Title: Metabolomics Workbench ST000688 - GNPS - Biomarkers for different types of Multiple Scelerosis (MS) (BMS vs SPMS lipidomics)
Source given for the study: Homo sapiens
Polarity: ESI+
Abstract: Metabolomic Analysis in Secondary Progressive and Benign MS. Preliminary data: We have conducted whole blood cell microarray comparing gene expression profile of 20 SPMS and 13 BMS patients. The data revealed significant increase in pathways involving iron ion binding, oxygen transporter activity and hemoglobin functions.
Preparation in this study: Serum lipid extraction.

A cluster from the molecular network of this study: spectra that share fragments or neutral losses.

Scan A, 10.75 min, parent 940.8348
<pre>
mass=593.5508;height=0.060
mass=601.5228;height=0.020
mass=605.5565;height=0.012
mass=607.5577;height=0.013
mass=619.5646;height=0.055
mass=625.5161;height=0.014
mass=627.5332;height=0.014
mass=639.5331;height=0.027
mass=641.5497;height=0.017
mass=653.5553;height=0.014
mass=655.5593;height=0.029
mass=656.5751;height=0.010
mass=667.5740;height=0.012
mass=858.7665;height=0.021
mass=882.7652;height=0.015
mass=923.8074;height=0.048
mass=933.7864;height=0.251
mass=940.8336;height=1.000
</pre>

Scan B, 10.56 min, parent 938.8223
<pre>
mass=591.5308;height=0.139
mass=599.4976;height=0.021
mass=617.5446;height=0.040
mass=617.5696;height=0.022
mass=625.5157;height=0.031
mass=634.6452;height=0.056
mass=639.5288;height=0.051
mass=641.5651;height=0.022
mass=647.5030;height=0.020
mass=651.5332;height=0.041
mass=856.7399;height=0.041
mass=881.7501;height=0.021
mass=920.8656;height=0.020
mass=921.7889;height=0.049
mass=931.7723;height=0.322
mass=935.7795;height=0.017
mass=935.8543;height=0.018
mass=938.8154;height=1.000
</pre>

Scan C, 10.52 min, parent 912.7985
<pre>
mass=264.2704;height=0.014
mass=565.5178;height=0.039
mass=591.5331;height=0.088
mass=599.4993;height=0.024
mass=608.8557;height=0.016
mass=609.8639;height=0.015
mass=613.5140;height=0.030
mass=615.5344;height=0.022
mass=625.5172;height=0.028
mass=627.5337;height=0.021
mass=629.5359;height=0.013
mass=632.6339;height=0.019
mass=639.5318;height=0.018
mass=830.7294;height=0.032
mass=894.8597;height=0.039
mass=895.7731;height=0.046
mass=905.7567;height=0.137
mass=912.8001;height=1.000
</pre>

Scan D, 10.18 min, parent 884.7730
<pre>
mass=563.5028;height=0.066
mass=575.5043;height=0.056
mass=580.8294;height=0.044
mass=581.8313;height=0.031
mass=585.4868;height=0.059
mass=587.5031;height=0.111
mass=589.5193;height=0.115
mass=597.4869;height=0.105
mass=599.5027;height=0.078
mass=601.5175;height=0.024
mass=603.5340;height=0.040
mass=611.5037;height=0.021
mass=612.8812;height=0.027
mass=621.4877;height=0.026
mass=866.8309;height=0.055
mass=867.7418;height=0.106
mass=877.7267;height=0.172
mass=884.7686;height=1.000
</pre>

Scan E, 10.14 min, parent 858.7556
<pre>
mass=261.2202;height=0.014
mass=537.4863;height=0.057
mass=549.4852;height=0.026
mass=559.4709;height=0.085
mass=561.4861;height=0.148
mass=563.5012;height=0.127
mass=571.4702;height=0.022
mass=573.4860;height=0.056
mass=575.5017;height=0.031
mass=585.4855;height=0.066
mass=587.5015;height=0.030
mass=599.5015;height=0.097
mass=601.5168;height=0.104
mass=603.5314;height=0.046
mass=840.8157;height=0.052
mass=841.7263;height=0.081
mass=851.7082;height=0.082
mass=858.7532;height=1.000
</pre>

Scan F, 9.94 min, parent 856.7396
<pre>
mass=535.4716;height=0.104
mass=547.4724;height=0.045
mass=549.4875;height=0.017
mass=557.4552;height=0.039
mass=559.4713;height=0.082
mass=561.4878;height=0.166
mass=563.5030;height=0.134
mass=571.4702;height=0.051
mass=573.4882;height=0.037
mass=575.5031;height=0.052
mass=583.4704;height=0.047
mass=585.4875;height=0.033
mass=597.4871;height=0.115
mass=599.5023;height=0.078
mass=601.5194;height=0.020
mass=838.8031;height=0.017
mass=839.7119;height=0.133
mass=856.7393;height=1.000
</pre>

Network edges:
A vs C: delta m/z 28.0363, +C2H4
C vs D: delta m/z 28.0255, +C2H4
A vs B: delta m/z 2.0125, +H2
D vs E: delta m/z 26.0175, +C2H2
E vs F: delta m/z 2.0160, +H2

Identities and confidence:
C: [M+NH4]+ of TG 55:5, C58H102O6 (rule-based lipid annotation).
A: triacylglycerol; TG 57:5; C60H106O6; [M+NH4]+.
D: [M+NH4]+ of TG 53:5, C56H98O6 (rule-based lipid annotation).
B: [M+NH4]+ of TG 57:6, C60H104O6 (rule-based lipid annotation).
E: Lipid: TG 51:4 (C54H96O6, [M+NH4]+).
F: Level 3: TG 51:5 | C54H94O6 | [M+NH4]+.
